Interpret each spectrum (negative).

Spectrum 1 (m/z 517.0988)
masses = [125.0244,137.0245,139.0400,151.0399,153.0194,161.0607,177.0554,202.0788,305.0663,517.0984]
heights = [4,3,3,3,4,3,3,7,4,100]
Tentative composition C24H21O13-. (p = 0.87).
Assigned peaks: m/z 125.0244 C6H5O3-; m/z 137.0245 C7H5O3-; m/z 139.0400 C7H7O3-; m/z 151.0399 C8H7O3-; m/z 153.0194 C7H5O4-; m/z 161.0607 C10H9O2-; m/z 177.0554 C10H9O3-; m/z 305.0663 C15H13O7-; m/z 517.0984 precursor

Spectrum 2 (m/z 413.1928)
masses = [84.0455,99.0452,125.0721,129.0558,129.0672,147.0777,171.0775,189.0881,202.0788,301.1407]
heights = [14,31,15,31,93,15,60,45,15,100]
C19H29N2O8-; most likely C19H30N2O8 as [M-H]-. No structure assigned. Likely class: Carboxylic acids and derivatives. (p = 0.96).
Assigned peaks: m/z 84.0455 C4H6NO-; m/z 99.0452 C5H7O2-; m/z 125.0721 C6H9N2O-; m/z 129.0558 C6H9O3-; m/z 129.0672 C5H9N2O2-; m/z 147.0777 C5H11N2O3-; m/z 171.0775 C7H11N2O3-; m/z 189.0881 C7H13N2O4-; m/z 301.1407 C13H21N2O6-

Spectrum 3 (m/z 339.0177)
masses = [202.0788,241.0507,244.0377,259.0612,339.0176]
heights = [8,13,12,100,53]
C14H11O8S-; most likely C14H12O8S as [M-H]-. No structure assigned. (p = 0.97).
Assigned peaks: m/z 241.0507 C14H9O4- loss of H2O4S; m/z 244.0377 C13H8O5-•; m/z 259.0612 C14H11O5- loss of SO3; m/z 339.0176 precursor

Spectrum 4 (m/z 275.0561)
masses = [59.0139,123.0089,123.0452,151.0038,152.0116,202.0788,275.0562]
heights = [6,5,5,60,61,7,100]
C14H11O6-; most likely C14H12O6 as [M-H]-. No structure assigned. (p = 0.99).
Assigned peaks: m/z 59.0139 C2H3O2-; m/z 123.0452 C7H7O2-; m/z 152.0116 C7H4O4-•; m/z 275.0562 precursor

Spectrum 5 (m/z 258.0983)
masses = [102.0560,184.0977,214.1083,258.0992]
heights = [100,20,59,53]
C11H16NO6-; most likely C11H17NO6 as [M-H]-. No structure assigned. Likely class: Carboxylic acids and derivatives. (p = 0.98).
Candidates for C11H17NO6 [M-H]-, with the chance of each: 2-[[2-(oxolan-2-yl)acetyl]amino]pentanedioic acid, O=C(O)CCC(NC(=O)CC1CCCO1)C(=O)O, p=13%; CC(=CC(=O)NC(CCC(=O)O)C(=O)O)CCO (in silico), p=9%; 2-[(2-methyloxolane-2-carbonyl)amino]pentanedioic acid, CC1(C(=O)NC(CCC(=O)O)C(=O)O)CCCO1, p=4%; CC(=O)CCCC(=O)NC(CCC(=O)O)C(=O)O (in silico), p=3%; none of these, p=71%
Assigned peaks: m/z 102.0560 C4H8NO2-; m/z 184.0977 C9H14NO3- loss of C2H2O3; m/z 214.1083 C10H16NO4- loss of CO2; m/z 258.0992 precursor

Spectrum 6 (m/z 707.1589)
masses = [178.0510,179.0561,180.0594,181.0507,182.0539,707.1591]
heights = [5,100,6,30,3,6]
Unknown.

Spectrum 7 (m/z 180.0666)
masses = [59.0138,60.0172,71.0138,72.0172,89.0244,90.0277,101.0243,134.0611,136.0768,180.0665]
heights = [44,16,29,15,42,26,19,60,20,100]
Ion formula C9H10NO3-; adduct and structure open. (p = 0.94).
Assigned peaks: m/z 59.0138 C2H3O2-; m/z 71.0138 C3H3O2-; m/z 89.0244 C3H5O3- loss of C6H5N; m/z 101.0243 C4H5O3- loss of C5H5N; m/z 134.0611 C8H8NO- loss of CH2O2; m/z 136.0768 C8H10NO- loss of CO2; m/z 180.0665 precursor

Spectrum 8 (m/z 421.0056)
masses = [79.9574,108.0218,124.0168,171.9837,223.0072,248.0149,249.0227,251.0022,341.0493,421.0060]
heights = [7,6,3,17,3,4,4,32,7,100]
C18H13O8S2-; most likely C18H14O8S2 as [M-H]-. No structure assigned. Likely class: Benzene and substituted derivatives. (p = 1.00).
Candidates for C18H14O8S2 [M-H]-, with the chance of each: 4-[4-(4-sulfophenoxy)phenoxy]benzenesulfonic acid, O=S(=O)(O)c1ccc(Oc2ccc(Oc3ccc(S(=O)(=O)O)cc3)cc2)cc1, p=10%; O=S(=O)(c1cccc(S(=O)(=O)c2ccc(O)c(O)c2)c1)c1ccc(O)c(O)c1 (in silico), p=4%; O=S(=O)(O)c1ccc(Oc2ccc(S(=O)(=O)c3ccc(O)c(O)c3)cc2)cc1 (in silico), p=3%; none of these, p=83%
Assigned peaks: m/z 108.0218 C6H4O2-•; m/z 171.9837 C6H4O4S-•; m/z 223.0072 C10H7O4S-; m/z 248.0149 C12H8O4S-•; m/z 249.0227 C12H9O4S-; m/z 251.0022 C11H7O5S-; m/z 341.0493 C18H13O5S- loss of SO3; m/z 421.0060 precursor

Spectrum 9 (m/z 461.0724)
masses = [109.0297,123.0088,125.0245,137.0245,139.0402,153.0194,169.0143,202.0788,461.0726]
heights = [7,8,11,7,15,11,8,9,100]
Ion formula C21H17O12-; adduct and structure open. (p = 0.99).
Assigned peaks: m/z 109.0297 C6H5O2-; m/z 125.0245 C6H5O3-; m/z 137.0245 C7H5O3-; m/z 139.0402 C7H7O3-; m/z 153.0194 C7H5O4-; m/z 169.0143 C7H5O5-; m/z 461.0726 precursor

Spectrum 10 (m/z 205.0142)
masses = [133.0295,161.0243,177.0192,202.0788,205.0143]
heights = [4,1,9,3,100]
C10H5O5-; most likely C10H6O5 as [M-H]-. No structure assigned. (p = 0.98).
Candidates for C10H6O5 [M-H]-, with the chance of each: Flaviolin, O=C1C=C(O)c2c(O)cc(O)cc2C1=O, p=35%; 4,6,8-trihydroxynaphthalene-1,2-dione, O=C1C=C(O)c2cc(O)cc(O)c2C1=O, p=5%; 2,3,6-trihydroxynaphthalene-1,4-dione, O=C1C(O)=C(O)C(=O)c2cc(O)ccc21, p=5%; none of these, p=55%
Assigned peaks: m/z 133.0295 C8H5O2- loss of C2O3; m/z 161.0243 C9H5O3- loss of CO2; m/z 177.0192 C9H5O4- loss of CO; m/z 205.0143 precursor

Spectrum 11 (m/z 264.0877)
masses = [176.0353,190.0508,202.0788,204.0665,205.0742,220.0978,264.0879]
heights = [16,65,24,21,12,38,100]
Ion formula C13H14NO5-; adduct and structure open. (p = 1.00).
Assigned peaks: m/z 176.0353 C9H6NO3- loss of C4H8O2; m/z 190.0508 C10H8NO3- loss of C3H6O2; m/z 204.0665 C11H10NO3- loss of C2H4O2; m/z 205.0742 C11H11NO3-•; m/z 220.0978 C12H14NO3- loss of CO2; m/z 264.0879 precursor

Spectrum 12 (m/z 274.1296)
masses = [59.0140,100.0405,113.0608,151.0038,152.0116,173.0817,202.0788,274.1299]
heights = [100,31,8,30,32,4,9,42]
Ion formula C12H20NO6-; adduct and structure open. (p = 0.97).
Assigned peaks: m/z 59.0140 C2H3O2-; m/z 100.0405 C4H6NO2-; m/z 113.0608 C6H9O2-; m/z 173.0817 C8H13O4-; m/z 274.1299 precursor

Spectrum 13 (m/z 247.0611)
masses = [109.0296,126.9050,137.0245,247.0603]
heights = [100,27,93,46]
Ion formula C13H11O5-; adduct and structure open. (p = 1.00).
Assigned peaks: m/z 109.0296 C6H5O2-; m/z 137.0245 C7H5O3-; m/z 247.0603 precursor

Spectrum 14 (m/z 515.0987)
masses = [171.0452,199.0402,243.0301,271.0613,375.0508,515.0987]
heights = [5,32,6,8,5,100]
Ion formula C28H19O10-; adduct and structure open. (p = 0.94).
Assigned peaks: m/z 171.0452 C11H7O2-; m/z 199.0402 C12H7O3-; m/z 243.0301 C13H7O5-; m/z 271.0613 C15H11O5-; m/z 375.0508 C21H11O7-; m/z 515.0987 precursor

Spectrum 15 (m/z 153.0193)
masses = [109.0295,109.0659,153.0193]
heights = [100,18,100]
Ion formula C7H5O4-; adduct and structure open. May be an in-source fragment. (p = 0.92).
Assigned peaks: m/z 109.0295 C6H5O2- loss of CO2; m/z 153.0193 precursor

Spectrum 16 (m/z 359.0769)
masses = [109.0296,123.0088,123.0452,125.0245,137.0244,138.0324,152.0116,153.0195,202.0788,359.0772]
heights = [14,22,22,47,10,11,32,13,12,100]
C18H15O8-; most likely C18H16O8 as [M-H]-. No structure assigned. (p = 0.98).
Assigned peaks: m/z 109.0296 C6H5O2-; m/z 123.0452 C7H7O2-; m/z 125.0245 C6H5O3-; m/z 137.0244 C7H5O3-; m/z 138.0324 C7H6O3-•; m/z 152.0116 C7H4O4-•; m/z 153.0195 C7H5O4-; m/z 359.0772 precursor

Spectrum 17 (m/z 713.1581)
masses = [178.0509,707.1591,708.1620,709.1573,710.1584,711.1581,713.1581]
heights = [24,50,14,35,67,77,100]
No confident match or formula.

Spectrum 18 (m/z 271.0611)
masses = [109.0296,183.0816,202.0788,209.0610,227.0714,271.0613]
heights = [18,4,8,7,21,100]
C15H11O5-; most likely C15H12O5 as [M-H]-. No structure assigned. (p = 0.99).
Candidates for C15H12O5 [M-H]-, with the chance of each: Isopestacin, Cc1cc(O)c2c(c1)C(c1c(O)cccc1O)OC2=O, p=6%; Cc1cc(O)c2c(c1)C(=O)OC2c1c(O)cccc1O, p=5%; none of these, p=89%
Assigned peaks: m/z 109.0296 C6H5O2-; m/z 183.0816 C13H11O- loss of C2O4; m/z 209.0610 C14H9O2- loss of CH2O3; m/z 227.0714 C14H11O3- loss of CO2; m/z 271.0613 precursor

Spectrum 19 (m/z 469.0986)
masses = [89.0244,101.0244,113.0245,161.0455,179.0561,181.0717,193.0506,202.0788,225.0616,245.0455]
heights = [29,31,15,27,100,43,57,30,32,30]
Tentative composition C20H21O13-. (p = 0.81).
Assigned peaks: m/z 89.0244 C3H5O3-; m/z 101.0244 C4H5O3-; m/z 113.0245 C5H5O3-; m/z 161.0455 C6H9O5-; m/z 179.0561 C6H11O6-; m/z 181.0717 C6H13O6-; m/z 193.0506 C10H9O4-; m/z 225.0616 C7H13O8-; m/z 245.0455 C13H9O5-

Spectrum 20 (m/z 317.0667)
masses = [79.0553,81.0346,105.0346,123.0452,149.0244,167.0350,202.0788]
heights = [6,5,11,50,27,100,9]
Ion formula C16H13O7-; adduct and structure open. Likely class: Depsides and depsidones. (p = 1.00).
Assigned peaks: m/z 79.0553 C6H7-; m/z 81.0346 C5H5O-; m/z 105.0346 C7H5O-; m/z 123.0452 C7H7O2-; m/z 149.0244 C8H5O3-; m/z 167.0350 C8H7O4-

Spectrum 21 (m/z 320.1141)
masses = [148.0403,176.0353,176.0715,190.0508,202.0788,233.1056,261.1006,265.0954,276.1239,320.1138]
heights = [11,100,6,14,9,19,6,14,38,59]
Ion formula C16H18NO6-; adduct and structure open. (p = 0.97).
Assigned peaks: m/z 148.0403 C8H6NO2-; m/z 176.0353 C9H6NO3-; m/z 176.0715 C10H10NO2-; m/z 190.0508 C10H8NO3-; m/z 233.1056 C13H15NO3-•; m/z 265.0954 C13H15NO5-•; m/z 276.1239 C15H18NO4- loss of CO2; m/z 320.1138 precursor

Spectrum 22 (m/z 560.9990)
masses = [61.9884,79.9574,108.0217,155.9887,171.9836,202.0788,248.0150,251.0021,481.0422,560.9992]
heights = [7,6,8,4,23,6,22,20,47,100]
Ion formula C24H17O10S3-; adduct and structure open. Likely class: Benzene and substituted derivatives. (p = 0.98).
Assigned peaks: m/z 108.0217 C6H4O2-•; m/z 171.9836 C6H4O4S-•; m/z 248.0150 C12H8O4S-•; m/z 251.0021 C11H7O5S-; m/z 481.0422 C24H17O7S2- loss of SO3; m/z 560.9992 precursor

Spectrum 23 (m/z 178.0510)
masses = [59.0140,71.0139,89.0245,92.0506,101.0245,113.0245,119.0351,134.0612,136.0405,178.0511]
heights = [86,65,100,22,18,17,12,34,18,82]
Ion formula C9H8NO3-; adduct and structure open. (p = 0.94) Co-elutes with scan 17, which gives this ion as a fragment: possibly formed in the source.
Assigned peaks: m/z 59.0140 C2H3O2-; m/z 71.0139 C3H3O2-; m/z 89.0245 C3H5O3- loss of C6H3N; m/z 92.0506 C6H6N- loss of C3H2O3; m/z 101.0245 C4H5O3- loss of C5H3N; m/z 113.0245 C5H5O3- loss of C4H3N; m/z 134.0612 C8H8NO- loss of CO2; m/z 136.0405 C7H6NO2- loss of C2H2O; m/z 178.0511 precursor

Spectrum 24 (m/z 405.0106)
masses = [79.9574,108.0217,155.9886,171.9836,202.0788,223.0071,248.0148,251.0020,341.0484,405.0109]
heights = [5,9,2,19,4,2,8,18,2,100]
C18H13O7S2-; most likely C18H14O7S2 as [M-H]-. No structure assigned. Likely class: Benzene and substituted derivatives. (p = 0.96).
Candidates for C18H14O7S2 [M-H]-, with the chance of each: 2,4-bis[(4-hydroxyphenyl)sulfonyl]phenol, O=S(=O)(c1ccc(O)cc1)c1ccc(O)c(S(=O)(=O)c2ccc(O)cc2)c1, p=18%; O=S(=O)(O)c1ccc(Oc2ccc(S(=O)(=O)c3ccc(O)cc3)cc2)cc1 (in silico), p=14%; O=S(=O)(Oc1ccc(S(=O)(=O)c2ccc(O)cc2)cc1)c1ccc(O)cc1, p=7%; none of these, p=61%
Assigned peaks: m/z 108.0217 C6H4O2-•; m/z 155.9886 C6H4O3S-•; m/z 171.9836 C6H4O4S-•; m/z 223.0071 C10H7O4S-; m/z 248.0148 C12H8O4S-•; m/z 251.0020 C11H7O5S-; m/z 341.0484 C18H13O5S- loss of O2S; m/z 405.0109 precursor

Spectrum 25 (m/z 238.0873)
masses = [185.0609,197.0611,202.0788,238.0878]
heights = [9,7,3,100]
C15H12NO2-; most likely C15H13NO2 as [M-H]-. No structure assigned. (p = 0.99).
Assigned peaks: m/z 185.0609 C12H9O2- loss of C3H3N; m/z 197.0611 C13H9O2- loss of C2H3N; m/z 238.0878 precursor

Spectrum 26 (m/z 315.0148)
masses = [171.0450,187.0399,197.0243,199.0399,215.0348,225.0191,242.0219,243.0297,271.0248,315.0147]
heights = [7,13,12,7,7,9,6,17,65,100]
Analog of Rhein (O=C(O)c1cc(O)c2c(c1)C(=O)c1cccc(O)c1C2=O); mass difference +31.9898, +O2. That gives C15H8O8 ([M-H]-). The link is tentative.
Assigned peaks: m/z 199.0399 C12H7O3-; m/z 215.0348 C12H7O4- loss of C3O4; m/z 243.0297 C13H7O5- loss of C2O3; m/z 315.0147 precursor

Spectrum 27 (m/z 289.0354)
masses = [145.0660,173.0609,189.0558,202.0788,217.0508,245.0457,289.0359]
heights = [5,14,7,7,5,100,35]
Ion formula C14H9O7-; adduct and structure open. (p = 1.00).
Assigned peaks: m/z 173.0609 C11H9O2-; m/z 189.0558 C11H9O3- loss of C3O4; m/z 217.0508 C12H9O4- loss of C2O3; m/z 245.0457 C13H9O5- loss of CO2; m/z 289.0359 precursor

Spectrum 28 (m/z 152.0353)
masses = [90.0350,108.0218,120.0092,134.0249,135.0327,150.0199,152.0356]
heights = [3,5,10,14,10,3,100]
C7H6NO3-; most likely C7H7NO3 as [M-H]-. No structure assigned. (p = 0.98).
Assigned peaks: m/z 90.0350 C6H4N- loss of CH2O3; m/z 108.0218 C6H4O2-•; m/z 134.0249 C7H4NO2- loss of H2O; m/z 135.0327 C7H5NO2-•; m/z 152.0356 precursor

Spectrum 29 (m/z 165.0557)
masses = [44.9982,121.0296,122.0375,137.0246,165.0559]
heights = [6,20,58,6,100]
Ion formula C9H9O3-; adduct and structure open. (p = 1.00).
Assigned peaks: m/z 44.9982 CHO2-; m/z 121.0296 C7H5O2- loss of C2H4O; m/z 122.0375 C7H6O2-•; m/z 137.0246 C7H5O3- loss of C2H4; m/z 165.0559 precursor

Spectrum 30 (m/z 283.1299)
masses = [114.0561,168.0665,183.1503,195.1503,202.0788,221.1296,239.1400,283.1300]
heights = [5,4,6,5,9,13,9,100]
C13H19N2O5-; most likely C13H20N2O5 as [M-H]-. No structure assigned. Likely class: Carboxylic acids and derivatives. (p = 0.97).
Assigned peaks: m/z 114.0561 C5H8NO2-; m/z 168.0665 C8H10NO3-; m/z 183.1503 C10H19N2O- loss of C3O4; m/z 195.1503 C11H19N2O- loss of C2O4; m/z 221.1296 C12H17N2O2- loss of CH2O3; m/z 239.1400 C12H19N2O3- loss of CO2; m/z 283.1300 precursor

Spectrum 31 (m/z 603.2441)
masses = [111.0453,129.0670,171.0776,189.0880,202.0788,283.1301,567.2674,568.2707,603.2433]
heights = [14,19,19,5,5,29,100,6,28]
Best formula C23H41FN4O11 as [M+Cl]-; not identified further.
Assigned peaks: m/z 129.0670 C5H9N2O2-; m/z 171.0776 C7H11N2O3-; m/z 189.0880 C7H13N2O4-; m/z 283.1301 C13H19N2O5-; m/z 567.2674 C23H40FN4O11- loss of HCl; m/z 603.2433 precursor

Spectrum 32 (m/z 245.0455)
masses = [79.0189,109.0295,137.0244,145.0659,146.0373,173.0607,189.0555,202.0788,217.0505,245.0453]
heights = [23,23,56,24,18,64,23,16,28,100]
Ion formula C13H9O5-; adduct and structure open. (p = 1.00).
Assigned peaks: m/z 79.0189 C5H3O-; m/z 109.0295 C6H5O2-; m/z 137.0244 C7H5O3-; m/z 145.0659 C10H9O- loss of C3O4; m/z 146.0373 C9H6O2-•; m/z 173.0607 C11H9O2- loss of C2O3; m/z 189.0555 C11H9O3- loss of C2O2; m/z 217.0505 C12H9O4- loss of CO; m/z 245.0453 precursor

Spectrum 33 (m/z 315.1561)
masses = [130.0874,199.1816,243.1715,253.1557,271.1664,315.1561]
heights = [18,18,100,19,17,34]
C14H23N2O6-; most likely C14H24N2O6 as [M-H]-. No structure assigned. Likely class: Carboxylic acids and derivatives. (p = 0.99).
Assigned peaks: m/z 130.0874 C6H12NO2-; m/z 199.1816 C11H23N2O-; m/z 243.1715 C12H23N2O3- loss of C2O3; m/z 253.1557 C13H21N2O3- loss of CH2O3; m/z 271.1664 C13H23N2O4- loss of CO2; m/z 315.1561 precursor

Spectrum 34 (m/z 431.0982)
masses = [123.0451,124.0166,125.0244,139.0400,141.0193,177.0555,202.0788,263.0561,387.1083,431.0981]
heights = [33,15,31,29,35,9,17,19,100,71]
C21H19O10-; most likely C21H20O10 as [M-H]-. No structure assigned. (p = 0.85).
Assigned peaks: m/z 123.0451 C7H7O2-; m/z 124.0166 C6H4O3-•; m/z 125.0244 C6H5O3-; m/z 139.0400 C7H7O3-; m/z 141.0193 C6H5O4-; m/z 177.0555 C10H9O3-; m/z 263.0561 C13H11O6-; m/z 387.1083 C20H19O8- loss of CO2; m/z 431.0981 precursor

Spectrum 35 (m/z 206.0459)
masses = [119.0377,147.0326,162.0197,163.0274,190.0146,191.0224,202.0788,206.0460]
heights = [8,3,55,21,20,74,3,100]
Ion formula C10H8NO4-; adduct and structure open. (p = 1.00).
Assigned peaks: m/z 119.0377 C7H5NO-•; m/z 163.0274 C8H5NO3-•; m/z 191.0224 C9H5NO4-•; m/z 206.0460 precursor

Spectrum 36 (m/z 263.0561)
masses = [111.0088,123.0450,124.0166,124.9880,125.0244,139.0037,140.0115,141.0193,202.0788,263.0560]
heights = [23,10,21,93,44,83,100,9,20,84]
Ion formula C13H11O6-; adduct and structure open. (p = 1.00) May be an in-source fragment of scan 34.
Assigned peaks: m/z 111.0088 C5H3O3-; m/z 123.0450 C7H7O2-; m/z 124.0166 C6H4O3-•; m/z 125.0244 C6H5O3-; m/z 140.0115 C6H4O4-•; m/z 141.0193 C6H5O4-; m/z 263.0560 precursor

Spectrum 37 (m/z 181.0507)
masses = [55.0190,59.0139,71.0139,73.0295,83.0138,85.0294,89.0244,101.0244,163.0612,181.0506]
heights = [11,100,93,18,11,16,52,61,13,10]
Ion formula C9H9O4-; adduct and structure open. (p = 1.00).
Assigned peaks: m/z 55.0190 C3H3O-; m/z 59.0139 C2H3O2-; m/z 71.0139 C3H3O2-; m/z 73.0295 C3H5O2-; m/z 83.0138 C4H3O2- loss of C5H6O2; m/z 85.0294 C4H5O2- loss of C5H4O2; m/z 89.0244 C3H5O3- loss of C6H4O; m/z 101.0244 C4H5O3- loss of C5H4O; m/z 181.0506 precursor

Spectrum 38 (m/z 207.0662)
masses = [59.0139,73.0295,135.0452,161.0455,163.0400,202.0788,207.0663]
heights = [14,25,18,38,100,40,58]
C11H11O4-; most likely C11H12O4 as [M-H]-. No structure assigned. (p = 0.95).
Assigned peaks: m/z 59.0139 C2H3O2-; m/z 73.0295 C3H5O2-; m/z 135.0452 C8H7O2- loss of C3H4O2; m/z 163.0400 C9H7O3- loss of C2H4O; m/z 207.0663 precursor
